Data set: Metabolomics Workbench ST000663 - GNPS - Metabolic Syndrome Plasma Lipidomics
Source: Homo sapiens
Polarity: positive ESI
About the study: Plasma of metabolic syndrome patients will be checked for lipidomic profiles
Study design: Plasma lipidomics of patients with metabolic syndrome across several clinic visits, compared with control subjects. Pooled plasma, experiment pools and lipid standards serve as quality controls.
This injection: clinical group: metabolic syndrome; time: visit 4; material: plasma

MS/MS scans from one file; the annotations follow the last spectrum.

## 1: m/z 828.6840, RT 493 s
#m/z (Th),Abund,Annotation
828.6856,100,C48H95NO7P+ precursor
817.7082,1,
816.7073,2,
815.6982,2,
810.6815,30,
666.6439,1,
648.6284,13,C42H82NO3+ (loss of C6H13O4P)
632.6311,2,C42H82NO2+ (loss of C6H13O5P)
630.6163,12,C42H80NO2+ (loss of C6H15O5P)
618.6107,2,
614.6274,1,
282.2827,1,
264.2679,5,C18H34N+
252.2657,1,
185.0777,1,
184.0733,17,C5H15NO4P+
## 2: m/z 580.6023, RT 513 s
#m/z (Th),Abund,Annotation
580.5994,100,C38H78NO2+ precursor
562.6047,22,
562.5897,9,C38H76NO+ (loss of H2O)
312.3419,3,
312.3281,4,C20H42NO+
268.3003,66,C18H38N+
## 3: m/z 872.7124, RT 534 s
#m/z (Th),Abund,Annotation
872.7068,100,C50H99NO8P+ precursor
855.7666,1,
855.7056,3,
855.6510,1,
855.4570,2,
854.7359,1,
837.7196,2,
814.5796,2,
812.5870,2,
785.5971,8,
710.6995,3,C45H92NO4+ (loss of C5H7O4P)
672.6365,5,
599.5104,3,
575.5054,2,C37H67O4+
575.4877,1,
575.4553,2,
573.4750,2,
184.0734,17,C5H15NO4P+
## 4: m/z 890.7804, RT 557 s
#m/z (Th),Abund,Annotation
890.7757,62,C55H104NO7+ precursor
873.7489,5,
855.7402,100,C55H99O6+ (loss of H2O + NH3)
837.7349,6,C55H97O5+ (loss of 2 H2O + NH3)
617.5094,3,
603.5317,6,C39H71O4+
601.5158,17,C39H69O4+
599.5001,24,
593.4961,2,
592.4954,4,
591.4921,6,
590.4865,4,
589.4760,2,
577.5156,17,
575.5035,14,C37H67O4+
573.4863,26,C37H65O4+
261.2197,7,
243.2066,2,
## 5: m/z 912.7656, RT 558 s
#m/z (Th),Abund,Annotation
912.7564,100,C57H102NO7+ precursor
895.7379,66,C57H99O7+ (loss of NH3)
894.7072,2,
877.7297,11,
771.6362,2,
639.4996,4,
621.4828,2,
617.5137,2,
615.4970,34,C39H67O5+
613.4797,34,C39H65O5+
601.5166,27,C39H69O4+
599.5026,7,
597.4888,2,
591.5140,2,
591.4903,5,
589.4837,2,
577.5209,2,
575.5011,4,
339.2791,2,
277.2133,7,
267.2085,1,
179.1476,1,
## 6: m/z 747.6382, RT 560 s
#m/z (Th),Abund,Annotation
747.6361,100,C42H88N2O6P+ precursor
687.5845,4,C39H80N2O5P+ (loss of C3H8O)
687.5652,5,C40H80O6P+ (loss of C2H8N2)
661.6848,3,
524.4597,1,
474.3745,2,
184.0734,5,C5H15NO4P+
102.1265,2,
59.0636,5,
## 7: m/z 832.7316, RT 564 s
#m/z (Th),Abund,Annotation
815.6842,17,
815.6600,8,
814.6744,9,
803.5923,6,
773.5034,5,
759.6027,3,
731.5990,2,
649.5416,3,
649.5146,5,
603.5335,16,C39H71O4+
602.5315,2,
601.5223,36,C39H69O4+
577.5190,7,C37H69O4+
575.5109,29,
573.5043,3,
573.4816,11,
561.4461,2,
559.4348,3,
559.3396,6,
549.4778,8,
547.4781,12,
545.4528,4,
535.3370,3,
521.4557,100,C33H61O4+
519.4429,3,
285.2408,2,
184.0741,8,
88.1128,16,
## 8: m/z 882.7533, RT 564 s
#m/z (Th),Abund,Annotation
865.6969,65,
847.6979,15,
822.6820,4,
822.5282,4,
795.6003,4,
754.5894,5,
727.5525,3,
625.5187,16,C41H69O4+
623.5135,4,
623.4966,4,
621.5141,4,
609.4510,7,
601.5192,6,C39H69O4+
601.5013,3,
600.5076,9,
599.5010,23,C39H67O4+
597.4792,8,
585.4380,4,
575.5114,48,
573.4894,100,C37H65O4+
571.4734,89,C37H63O4+
561.4394,4,
551.4956,8,
311.2553,4,
184.0732,9,
135.1145,4,
102.1288,8,
88.1113,8,

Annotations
1 (828.6840): [M+H]+ of PC O-40:2, C48H94NO7P (rule-based lipid annotation).
2 (580.6023): Ion C38H78NO2+, likely [M+H]+ of C38H77NO2; structure open.
3 (872.7124): phosphatidylcholine; PC 42:1; C50H98NO8P; [M+H]+.
4 (890.7804): Ion C55H104NO7+, likely [M+NH4]+ of C55H100O7; structure open. Class: Glycerolipids.
5 (912.7656): Level 3: C57H98O7 | [M+NH4]+ | TG 54:6;O or isomer. Belongs to triacylglycerol.
6 (747.6382): sphingomyelin; SM 37:0;O2; C42H87N2O6P; [M+H]+.
7 (832.7316): Ion formula C52H98NO6+; adduct and structure open. Class: Glycerolipids. Estimated probability 0.97.
8 (882.7533): Ion formula C56H100NO6+; adduct and structure open. Class: Glycerolipids.
